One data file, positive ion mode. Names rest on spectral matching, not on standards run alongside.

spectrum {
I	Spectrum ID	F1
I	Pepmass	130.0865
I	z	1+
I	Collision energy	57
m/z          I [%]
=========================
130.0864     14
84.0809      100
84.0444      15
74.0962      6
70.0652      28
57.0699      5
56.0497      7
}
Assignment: C6H11NO2, seen as [M+H]+. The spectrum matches Pipecolic acid, O=C(O)C1CCCCN1 (MSI level 2). Class: Organic acids and derivatives > Carboxylic acids and derivatives. RT 7.0 min.
Assigned peaks: 130.0864: C6H12NO2+ (precursor) | 84.0809: C5H10N+ tetrahydropyridinium (piperidine type) | 84.0444: C4H6NO+ (C2H6O lost) | 74.0962: C4H12N+ (C2O2 lost) | 57.0699: C4H9+ (C2H3NO2 lost) | 56.0497: C3H6N+ (C3H6O2 lost)

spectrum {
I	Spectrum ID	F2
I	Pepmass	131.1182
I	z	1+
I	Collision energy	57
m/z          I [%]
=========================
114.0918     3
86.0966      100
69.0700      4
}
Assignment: Likely formula C6H14N2O ([M+H]+, ion C6H15N2O+). Likely class: Carboxylic acids and derivatives. (p = 0.99). RT 7.0 min.
Assigned peaks: 86.0966: C5H12N+ (CH3NO lost)

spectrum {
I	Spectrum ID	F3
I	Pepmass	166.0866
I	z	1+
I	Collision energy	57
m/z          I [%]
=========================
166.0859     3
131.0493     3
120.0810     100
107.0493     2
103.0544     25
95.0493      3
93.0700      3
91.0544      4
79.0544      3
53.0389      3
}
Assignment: [M+H]+ of Phenylalanine (C9H11NO2); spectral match. NC(Cc1ccccc1)C(=O)O. Class: Organic acids and derivatives / Carboxylic acids and derivatives. RT 7.1 min.
Assigned peaks: 166.0859: C9H12NO2+ (precursor) | 131.0493: C9H7O+ (H2O + NH3 lost) | 120.0810: C8H10N+ (CH2O2 lost) | 107.0493: C7H7O+ (C2H5NO lost) | 103.0544: C8H7+ (CH5NO2 lost) | 93.0700: C7H9+ (C2H3NO2 lost) | 91.0544: C7H7+ (C2H5NO2 lost) | 79.0544: C6H7+ (C3H5NO2 lost)

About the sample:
Organism listed for the study: Eggerthella lenta
Instrument: Thermo Q Exactive HF hybrid Orbitrap
Sample metadata: sample: R_2243_TP3i_3; time: 44; time point: TP3; chromatography: HILIC; ACQUITY UPLC BEH Amide (150 x 2.1mm,1.7um); material: Bacterial culture supernatant; arg group: R
Project: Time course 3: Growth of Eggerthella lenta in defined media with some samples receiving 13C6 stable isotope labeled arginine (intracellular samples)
